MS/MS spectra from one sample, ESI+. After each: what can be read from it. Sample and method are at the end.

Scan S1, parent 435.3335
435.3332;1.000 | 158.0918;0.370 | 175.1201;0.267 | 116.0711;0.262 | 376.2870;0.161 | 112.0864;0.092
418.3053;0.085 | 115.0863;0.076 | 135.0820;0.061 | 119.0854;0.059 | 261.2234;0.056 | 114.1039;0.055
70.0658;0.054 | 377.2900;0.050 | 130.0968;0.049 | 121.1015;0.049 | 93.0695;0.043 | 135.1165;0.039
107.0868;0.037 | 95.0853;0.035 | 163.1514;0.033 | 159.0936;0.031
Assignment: Likely formula C24H42N4O3 ([M+H]+, ion C24H43N4O3+). (p = 0.97). It comes off at 6.0 min.
Assigned peaks: 70.0658 = C4H8N+; 93.0695 = C7H9+; 95.0853 = C7H11+; 112.0864 = C5H10N3+; 115.0863 = C5H11N2O+; 116.0711 = C5H10NO2+; 119.0854 = C9H11+; 121.1015 = C9H13+; 130.0968 = C5H12N3O+; 135.1165 = C10H15+; 158.0918 = C6H12N3O2+; 418.3053 = C24H40N3O3+; 435.3332 = C24H43N4O3+ (precursor)

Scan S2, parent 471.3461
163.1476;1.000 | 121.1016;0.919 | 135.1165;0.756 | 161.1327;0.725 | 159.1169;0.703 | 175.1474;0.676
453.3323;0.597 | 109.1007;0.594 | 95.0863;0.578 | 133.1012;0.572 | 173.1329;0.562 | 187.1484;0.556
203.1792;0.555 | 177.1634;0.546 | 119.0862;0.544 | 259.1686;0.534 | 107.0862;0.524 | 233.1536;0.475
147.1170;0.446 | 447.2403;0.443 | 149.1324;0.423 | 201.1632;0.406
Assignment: Likely formula C30H46O4 ([M+H]+, ion C30H47O4+). (p = 0.78). It comes off at 5.8 min.
Assigned peaks: 95.0863 = C7H11+; 107.0862 = C8H11+; 109.1007 = C8H13+; 119.0862 = C9H11+; 121.1016 = C9H13+; 133.1012 = C10H13+; 135.1165 = C10H15+; 147.1170 = C11H15+; 149.1324 = C11H17+; 159.1169 = C12H15+; 161.1327 = C12H17+; 163.1476 = C12H19+; 173.1329 = C13H17+; 175.1474 = C13H19+; 177.1634 = C13H21+; 187.1484 = C14H19+; 201.1632 = C15H21+; 203.1792 = C15H23+; 233.1536 = C15H21O2+; 259.1686 = C17H23O2+

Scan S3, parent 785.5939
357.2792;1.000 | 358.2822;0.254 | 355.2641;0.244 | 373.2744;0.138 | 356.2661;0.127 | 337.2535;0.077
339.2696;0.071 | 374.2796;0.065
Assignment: Ion formula C48H81O8+; adduct and structure open. (p = 1.00). It comes off at 6.3 min.
Structure candidates for C24H40O4 [2M+H]+, most likely first: Deoxycholic acid, CC(CCC(=O)O)C1CCC2C3CCC4CC(O)CCC4(C)C3CC(O)C12C 0.30; ChenoDeoxyCholic acid, CC(CCC(=O)O)C1CCC2C3C(O)CC4CC(O)CCC4(C)C3CCC12C 0.13; Hyodeoxycholic acid, CC(CCC(=O)O)C1CCC2C3CC(O)C4CC(O)CCC4(C)C3CCC12C 0.05; CC(CCC(=O)O)C1CCC2C3CCC4CC(O)CCC4(C)C3C(O)CC12C 0.04; 1beta,3alpha-Dihydroxy-5beta-cholan-24-oic Acid, CC(CCC(=O)O)C1CCC2C3CCC4CC(O)CC(O)C4(C)C3CCC12C 0.03; other 0.45
Assigned peaks: 337.2535 = C24H33O+; 339.2696 = C24H35O+; 355.2641 = C24H35O2+; 357.2792 = C24H37O2+; 373.2744 = C24H37O3+

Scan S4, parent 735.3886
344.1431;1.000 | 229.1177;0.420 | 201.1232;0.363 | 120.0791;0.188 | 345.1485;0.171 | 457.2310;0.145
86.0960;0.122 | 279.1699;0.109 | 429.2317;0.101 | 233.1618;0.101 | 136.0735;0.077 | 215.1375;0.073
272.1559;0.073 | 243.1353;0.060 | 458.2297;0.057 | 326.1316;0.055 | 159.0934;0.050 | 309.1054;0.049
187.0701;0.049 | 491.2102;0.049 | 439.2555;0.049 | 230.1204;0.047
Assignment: Likely formula C35H54N6O11 ([M+H]+, ion C35H55N6O11+). (p = 0.95). It comes off at 4.6 min.
Assigned peaks: 86.0960 = C5H12N+; 187.0701 = C7H11N2O4+; 201.1232 = C9H17N2O3+; 272.1559 = C7H22N5O6+; 279.1699 = C15H23N2O3+; 458.2297 = C24H32N3O6+

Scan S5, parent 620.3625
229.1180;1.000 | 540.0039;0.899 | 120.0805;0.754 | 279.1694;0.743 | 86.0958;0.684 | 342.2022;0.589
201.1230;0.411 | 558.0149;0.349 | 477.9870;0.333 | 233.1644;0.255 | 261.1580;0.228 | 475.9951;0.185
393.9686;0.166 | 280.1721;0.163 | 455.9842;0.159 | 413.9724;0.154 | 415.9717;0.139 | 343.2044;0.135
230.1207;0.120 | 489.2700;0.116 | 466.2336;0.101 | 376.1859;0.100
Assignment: Likely formula C31H49N5O8 ([M+H]+, ion C31H50N5O8+). (p = 0.91). It comes off at 4.5 min.
Assigned peaks: 86.0958 = C5H12N+; 201.1230 = C9H17N2O3+; 229.1180 = C10H17N2O4+; 233.1644 = C14H21N2O+; 279.1694 = C15H23N2O3+; 342.2022 = C16H28N3O5+; 376.1859 = C19H26N3O5+; 489.2700 = C25H37N4O6+

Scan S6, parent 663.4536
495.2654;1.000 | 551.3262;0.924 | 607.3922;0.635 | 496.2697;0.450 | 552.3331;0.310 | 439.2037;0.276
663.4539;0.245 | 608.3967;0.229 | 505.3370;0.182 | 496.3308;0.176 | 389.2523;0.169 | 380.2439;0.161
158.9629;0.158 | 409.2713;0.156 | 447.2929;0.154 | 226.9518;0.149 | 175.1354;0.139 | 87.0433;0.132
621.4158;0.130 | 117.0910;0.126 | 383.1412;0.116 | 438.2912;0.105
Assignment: Level 3: C42H63O4P | [M+H]+ | Tris(2,4-di-tert-butylphenyl)phosphate or isomer | CC(C)(C)c1ccc(OP(=O)(Oc2ccc(C(C)(C)C)cc2C(C)(C)C)Oc2ccc(C(C)(C)C)cc2C(C)(C)C)c(C(C)(C)C)c1. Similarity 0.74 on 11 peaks. It comes off at 11.6 min.
Assigned peaks: 383.1412 = C22H24O4P+; 439.2037 = C26H32O4P+; 495.2654 = C30H40O4P+; 551.3262 = C34H48O4P+; 552.3331 = C34H49O4P+•; 607.3922 = C38H56O4P+; 663.4539 = C42H64O4P+ (precursor)

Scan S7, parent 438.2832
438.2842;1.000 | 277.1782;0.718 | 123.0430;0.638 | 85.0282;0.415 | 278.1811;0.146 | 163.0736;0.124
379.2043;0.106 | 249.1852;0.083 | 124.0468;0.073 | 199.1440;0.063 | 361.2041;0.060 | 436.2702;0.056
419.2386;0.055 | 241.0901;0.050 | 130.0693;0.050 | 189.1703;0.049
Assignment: Ion formula C24H40NO6+; adduct and structure open. Likely class: Fatty Acyls. (p = 0.92). It comes off at 4.8 min.
Assigned peaks: 85.0282 = C4H5O2+; 123.0430 = C7H7O2+; 249.1852 = C16H25O2+; 277.1782 = C17H25O3+; 438.2842 = C24H40NO6+ (precursor)

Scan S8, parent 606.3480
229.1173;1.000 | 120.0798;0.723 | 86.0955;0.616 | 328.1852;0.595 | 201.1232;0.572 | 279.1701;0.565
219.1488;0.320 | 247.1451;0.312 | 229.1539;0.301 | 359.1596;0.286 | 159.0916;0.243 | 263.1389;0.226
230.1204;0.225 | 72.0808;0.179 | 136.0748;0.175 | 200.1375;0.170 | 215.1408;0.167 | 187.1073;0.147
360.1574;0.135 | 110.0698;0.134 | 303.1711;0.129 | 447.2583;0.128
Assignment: Likely formula C30H47N5O8 ([M+H]+, ion C30H48N5O8+). Likely class: Polypeptides. (p = 0.95). It comes off at 4.3 min.
Assigned peaks: 72.0808 = C4H10N+; 86.0955 = C5H12N+; 136.0748 = C8H10NO+; 159.0916 = C10H11N2+; 187.1073 = C8H15N2O3+; 201.1232 = C9H17N2O3+; 215.1408 = C13H17N3+•; 219.1488 = C13H19N2O+; 229.1173 = C10H17N2O4+; 229.1539 = C11H21N2O3+; 247.1451 = C14H19N2O2+; 263.1389 = C14H19N2O3+; 279.1701 = C15H23N2O3+; 303.1711 = C17H23N2O3+; 328.1852 = C15H26N3O5+; 359.1596 = C19H23N2O5+; 447.2583 = C23H35N4O5+

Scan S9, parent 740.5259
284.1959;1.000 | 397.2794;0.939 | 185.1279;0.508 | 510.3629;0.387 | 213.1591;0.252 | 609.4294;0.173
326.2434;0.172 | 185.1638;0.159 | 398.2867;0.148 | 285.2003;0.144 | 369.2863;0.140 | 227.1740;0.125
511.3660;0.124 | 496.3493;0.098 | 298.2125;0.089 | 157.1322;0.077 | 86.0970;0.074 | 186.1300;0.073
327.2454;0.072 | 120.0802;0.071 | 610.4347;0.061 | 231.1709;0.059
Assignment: Likely formula C37H69N7O8 ([M+H]+, ion C37H70N7O8+). (p = 0.95). It comes off at 4.8 min.
Assigned peaks: 86.0970 = C5H12N+; 185.1279 = C9H17N2O2+; 185.1638 = C10H21N2O+; 213.1591 = C11H21N2O2+; 227.1740 = C12H23N2O2+; 231.1709 = C11H23N2O3+; 284.1959 = C14H26N3O3+; 298.2125 = C15H28N3O3+; 326.2434 = C17H32N3O3+; 369.2863 = C19H37N4O3+; 496.3493 = C25H46N5O5+; 609.4294 = C31H57N6O6+

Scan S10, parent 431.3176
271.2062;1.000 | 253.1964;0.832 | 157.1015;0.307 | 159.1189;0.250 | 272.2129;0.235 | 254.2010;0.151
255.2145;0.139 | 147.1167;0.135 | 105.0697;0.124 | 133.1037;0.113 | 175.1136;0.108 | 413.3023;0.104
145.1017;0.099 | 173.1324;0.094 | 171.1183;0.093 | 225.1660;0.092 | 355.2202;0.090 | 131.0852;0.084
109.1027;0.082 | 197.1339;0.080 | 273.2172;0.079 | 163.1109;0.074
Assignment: Likely formula C27H42O4 ([M+H]+, ion C27H43O4+). (p = 0.96). It comes off at 7.0 min.
Assigned peaks: 105.0697 = C8H9+; 131.0852 = C10H11+; 145.1017 = C11H13+; 147.1167 = C11H15+; 157.1015 = C12H13+; 163.1109 = C11H15O+; 173.1324 = C13H17+; 253.1964 = C19H25+; 271.2062 = C19H27O+; 272.2129 = C19H28O+•; 413.3023 = C27H41O3+

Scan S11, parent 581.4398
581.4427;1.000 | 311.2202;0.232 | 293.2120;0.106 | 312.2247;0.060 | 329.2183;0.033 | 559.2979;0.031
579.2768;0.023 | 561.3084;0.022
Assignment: Likely formula C32H62O7 ([M+Na]+, ion C32H62NaO7+). (p = 0.92). It comes off at 7.0 min.
Assigned peaks: 293.2120 = C18H29O3+; 581.4427 = C32H62NaO7+ (precursor)

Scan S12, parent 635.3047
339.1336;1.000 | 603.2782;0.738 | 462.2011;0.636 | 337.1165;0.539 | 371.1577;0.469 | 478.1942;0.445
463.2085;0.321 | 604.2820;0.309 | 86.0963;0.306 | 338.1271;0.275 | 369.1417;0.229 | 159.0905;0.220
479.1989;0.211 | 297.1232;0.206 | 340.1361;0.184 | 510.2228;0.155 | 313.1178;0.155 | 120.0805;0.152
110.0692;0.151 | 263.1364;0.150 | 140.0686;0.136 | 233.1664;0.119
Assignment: Likely formula C34H42N4O8 ([M+H]+, ion C34H43N4O8+). (p = 0.93). It comes off at 4.6 min.
Structure candidates for C34H42N4O8 [M+H]+, most likely first: CCC1=C(C)C(Cc2[nH]c(C3c4[nH]c(CC5NC(=O)C(C)=C5CCO)c(C)c4C(=O)C3C(=O)OC)c(CCC(=O)O)c2C)NC1=O (in silico) 0.21; other 0.79
Assigned peaks: 86.0963 = C5H12N+; 140.0686 = C5H8N4O+•; 159.0905 = C10H11N2+; 297.1232 = C17H17N2O3+; 313.1178 = C17H17N2O4+; 337.1165 = C19H17N2O4+; 338.1271 = C22H16N3O+; 339.1336 = C19H19N2O4+; 462.2011 = C26H28N3O5+; 478.1942 = C26H28N3O6+; 510.2228 = C27H32N3O7+; 603.2782 = C33H39N4O7+

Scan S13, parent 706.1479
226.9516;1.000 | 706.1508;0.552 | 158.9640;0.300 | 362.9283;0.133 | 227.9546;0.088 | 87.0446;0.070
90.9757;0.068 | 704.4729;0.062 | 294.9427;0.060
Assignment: Level 4: C26H29F2N5O14S | [M+H]+. It comes off at 12.2 min.
Assigned peaks: 87.0446 = C4H7O2+; 706.1508 = C26H30F2N5O14S+ (precursor)

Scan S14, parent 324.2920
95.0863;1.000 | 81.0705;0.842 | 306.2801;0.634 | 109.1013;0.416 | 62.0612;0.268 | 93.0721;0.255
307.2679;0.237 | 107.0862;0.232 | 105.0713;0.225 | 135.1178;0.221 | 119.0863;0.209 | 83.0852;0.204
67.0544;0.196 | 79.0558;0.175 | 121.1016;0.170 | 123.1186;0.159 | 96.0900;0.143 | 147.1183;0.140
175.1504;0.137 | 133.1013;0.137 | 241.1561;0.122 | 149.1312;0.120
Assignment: Best ion formula, uncertain: C20H38NO2+. (p = 0.80). It comes off at 7.5 min.
Assigned peaks: 67.0544 = C5H7+; 81.0705 = C6H9+; 83.0852 = C6H11+; 95.0863 = C7H11+; 107.0862 = C8H11+; 109.1013 = C8H13+; 119.0863 = C9H11+; 121.1016 = C9H13+; 133.1013 = C10H13+; 135.1178 = C10H15+; 149.1312 = C11H17+; 306.2801 = C20H36NO+

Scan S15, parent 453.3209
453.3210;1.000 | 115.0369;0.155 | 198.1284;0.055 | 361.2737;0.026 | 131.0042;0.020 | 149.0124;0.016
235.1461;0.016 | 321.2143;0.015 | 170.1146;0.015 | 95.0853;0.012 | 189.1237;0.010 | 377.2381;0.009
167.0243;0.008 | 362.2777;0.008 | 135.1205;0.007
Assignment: Likely formula C24H46O6 ([M+Na]+, ion C24H46NaO6+). (p = 0.91). It comes off at 7.1 min.
Assigned peaks: 95.0853 = C7H11+; 115.0369 = C3H8NaO3+; 189.1237 = C11H18NaO+; 361.2737 = C23H37O3+; 453.3210 = C24H46NaO6+ (precursor)

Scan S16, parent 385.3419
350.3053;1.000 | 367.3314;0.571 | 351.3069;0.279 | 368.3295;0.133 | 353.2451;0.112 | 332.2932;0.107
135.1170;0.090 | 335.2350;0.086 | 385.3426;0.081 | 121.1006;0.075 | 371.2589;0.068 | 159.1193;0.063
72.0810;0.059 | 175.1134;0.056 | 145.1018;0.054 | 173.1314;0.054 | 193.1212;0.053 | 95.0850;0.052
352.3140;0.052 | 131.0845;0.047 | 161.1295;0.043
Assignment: Likely formula C22H44N2O3 ([M+H]+, ion C22H45N2O3+). (p = 0.92). It comes off at 5.4 min.
Assigned peaks: 72.0810 = C4H10N+; 95.0850 = C7H11+; 121.1006 = C9H13+; 131.0845 = C10H11+; 135.1170 = C10H15+; 145.1018 = C11H13+; 173.1314 = C13H17+; 193.1212 = C12H17O2+; 332.2932 = C22H38NO+; 350.3053 = C22H40NO2+; 367.3314 = C22H43N2O2+; 385.3426 = C22H45N2O3+ (precursor)

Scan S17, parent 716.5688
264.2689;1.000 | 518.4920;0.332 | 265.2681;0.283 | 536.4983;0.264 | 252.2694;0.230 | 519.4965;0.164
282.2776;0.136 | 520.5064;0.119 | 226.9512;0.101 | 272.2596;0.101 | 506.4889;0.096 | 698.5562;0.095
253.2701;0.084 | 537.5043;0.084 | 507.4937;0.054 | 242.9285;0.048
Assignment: C40H77NO9, [M+H]+: HexCer 34:1;O3 or an isomer (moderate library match). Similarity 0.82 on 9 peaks. It comes off at 9.9 min.
Assigned peaks: 252.2694 = C17H34N+; 264.2689 = C18H34N+; 272.2596 = C16H34NO2+; 282.2776 = C18H36NO+; 506.4889 = C33H64NO2+; 518.4920 = C34H64NO2+; 520.5064 = C34H66NO2+; 536.4983 = C38H64O+•; 698.5562 = C40H76NO8+

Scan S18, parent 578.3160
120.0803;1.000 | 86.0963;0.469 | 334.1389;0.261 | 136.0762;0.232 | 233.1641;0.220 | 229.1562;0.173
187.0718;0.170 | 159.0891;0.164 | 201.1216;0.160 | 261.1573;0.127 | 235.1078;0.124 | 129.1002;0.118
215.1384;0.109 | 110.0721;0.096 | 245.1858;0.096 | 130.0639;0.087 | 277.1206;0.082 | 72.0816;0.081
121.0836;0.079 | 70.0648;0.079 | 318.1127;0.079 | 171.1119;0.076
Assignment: Likely formula C28H43N5O8 ([M+H]+, ion C28H44N5O8+). (p = 0.91). It comes off at 4.2 min.
Assigned peaks: 70.0648 = C4H8N+; 72.0816 = C4H10N+; 86.0963 = C5H12N+; 130.0639 = C9H8N+; 136.0762 = C8H10NO+; 171.1119 = C8H15N2O2+; 187.0718 = C7H11N2O4+; 215.1384 = C10H19N2O3+; 229.1562 = C14H19N3+•; 233.1641 = C14H21N2O+; 235.1078 = C12H15N2O3+; 245.1858 = C12H25N2O3+; 334.1389 = C16H20N3O5+

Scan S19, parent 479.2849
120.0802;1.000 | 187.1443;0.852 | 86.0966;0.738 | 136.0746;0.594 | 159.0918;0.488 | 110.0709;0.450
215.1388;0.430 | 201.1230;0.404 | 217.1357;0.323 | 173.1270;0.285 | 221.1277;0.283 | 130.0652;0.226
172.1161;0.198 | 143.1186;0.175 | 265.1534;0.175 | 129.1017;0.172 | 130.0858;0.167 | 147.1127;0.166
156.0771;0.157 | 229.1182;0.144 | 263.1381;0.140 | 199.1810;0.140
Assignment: Likely formula C24H38N4O6 ([M+H]+, ion C24H39N4O6+). (p = 0.92). It comes off at 3.9 min.
Assigned peaks: 86.0966 = C5H12N+; 110.0709 = C5H8N3+; 129.1017 = C6H13N2O+; 130.0652 = C9H8N+; 130.0858 = C6H12NO2+; 136.0746 = C8H10NO+; 143.1186 = C7H15N2O+; 147.1127 = C6H15N2O2+; 156.0771 = C6H10N3O2+; 159.0918 = C10H11N2+; 173.1270 = C8H17N2O2+; 187.1443 = C9H19N2O2+; 199.1810 = C11H23N2O+; 201.1230 = C9H17N2O3+; 215.1388 = C10H19N2O3+; 221.1277 = C12H17N2O2+; 229.1182 = C10H17N2O4+; 263.1381 = C14H19N2O3+; 265.1534 = C14H21N2O3+

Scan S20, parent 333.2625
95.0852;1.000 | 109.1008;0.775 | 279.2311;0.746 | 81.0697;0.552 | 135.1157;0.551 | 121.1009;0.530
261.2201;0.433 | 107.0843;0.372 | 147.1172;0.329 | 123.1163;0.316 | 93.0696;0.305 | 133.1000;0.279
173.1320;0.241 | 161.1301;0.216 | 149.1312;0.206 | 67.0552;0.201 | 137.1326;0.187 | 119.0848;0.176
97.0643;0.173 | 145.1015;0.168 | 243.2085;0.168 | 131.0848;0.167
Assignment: Likely formula C18H36O5 ([M+H]+, ion C18H37O5+). Likely class: Fatty Acyls. (p = 0.98). It comes off at 4.9 min.
Assigned peaks: 67.0552 = C5H7+; 81.0697 = C6H9+; 93.0696 = C7H9+; 95.0852 = C7H11+; 97.0643 = C6H9O+; 107.0843 = C8H11+; 109.1008 = C8H13+; 119.0848 = C9H11+; 121.1009 = C9H13+; 123.1163 = C9H15+; 131.0848 = C10H11+; 133.1000 = C10H13+; 135.1157 = C10H15+; 137.1326 = C10H17+; 145.1015 = C11H13+; 147.1172 = C11H15+; 149.1312 = C11H17+; 173.1320 = C13H17+; 261.2201 = C18H29O+; 279.2311 = C18H31O2+

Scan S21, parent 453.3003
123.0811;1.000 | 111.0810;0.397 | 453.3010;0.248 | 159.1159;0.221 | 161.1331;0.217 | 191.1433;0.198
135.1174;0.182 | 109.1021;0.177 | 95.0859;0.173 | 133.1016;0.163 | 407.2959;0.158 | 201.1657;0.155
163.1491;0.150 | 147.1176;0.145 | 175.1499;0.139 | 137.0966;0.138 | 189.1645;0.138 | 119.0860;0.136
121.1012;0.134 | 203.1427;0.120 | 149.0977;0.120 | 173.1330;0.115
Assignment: Ion formula C29H41O4+; adduct and structure open. (p = 0.97). It comes off at 6.6 min.
Assigned peaks: 95.0859 = C7H11+; 109.1021 = C8H13+; 111.0810 = C7H11O+; 119.0860 = C9H11+; 121.1012 = C9H13+; 123.0811 = C8H11O+; 133.1016 = C10H13+; 135.1174 = C10H15+; 137.0966 = C9H13O+; 147.1176 = C11H15+; 159.1159 = C12H15+; 161.1331 = C12H17+; 163.1491 = C12H19+; 173.1330 = C13H17+; 189.1645 = C14H21+; 191.1433 = C13H19O+; 203.1427 = C14H19O+; 407.2959 = C28H39O2+; 453.3010 = C29H41O4+ (precursor)

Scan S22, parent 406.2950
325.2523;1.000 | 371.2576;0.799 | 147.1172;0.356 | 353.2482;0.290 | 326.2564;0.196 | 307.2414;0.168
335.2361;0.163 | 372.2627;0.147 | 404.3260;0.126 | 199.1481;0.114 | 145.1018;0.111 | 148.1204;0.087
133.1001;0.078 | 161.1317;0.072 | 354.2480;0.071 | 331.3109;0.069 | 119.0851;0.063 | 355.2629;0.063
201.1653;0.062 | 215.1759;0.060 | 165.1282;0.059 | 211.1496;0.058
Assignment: Likely formula C24H36O4 ([M+NH4]+, ion C24H40NO4+). (p = 0.96). It comes off at 6.0 min.
Structure candidates for C24H36O4 [M+NH4]+, most likely first: 3,12-Diketocholanic acid, CC(CCC(=O)O)C1CCC2C3CCC4CC(=O)CCC4(C)C3CC(=O)C12C 0.45; 3,7-Diketocholanic acid, CC(CCC(=O)O)C1CCC2C3C(=O)CC4CC(=O)CCC4(C)C3CCC12C 0.07; other 0.48
Assigned peaks: 119.0851 = C9H11+; 133.1001 = C10H13+; 145.1018 = C11H13+; 147.1172 = C11H15+; 161.1317 = C12H17+; 165.1282 = C11H17O+; 199.1481 = C15H19+; 307.2414 = C23H31+; 325.2523 = C23H33O+; 335.2361 = C24H31O+; 353.2482 = C24H33O2+; 371.2576 = C24H35O3+

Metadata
Organism: Mus musculus
Mass spectrometer: maXis
Preparation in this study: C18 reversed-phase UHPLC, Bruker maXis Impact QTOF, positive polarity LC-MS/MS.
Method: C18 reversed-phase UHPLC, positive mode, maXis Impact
Title: SEED - Role of type I and type II natural killer T (NKT) cells in NASH (Non-alcoholic steatohepatitis)
Repository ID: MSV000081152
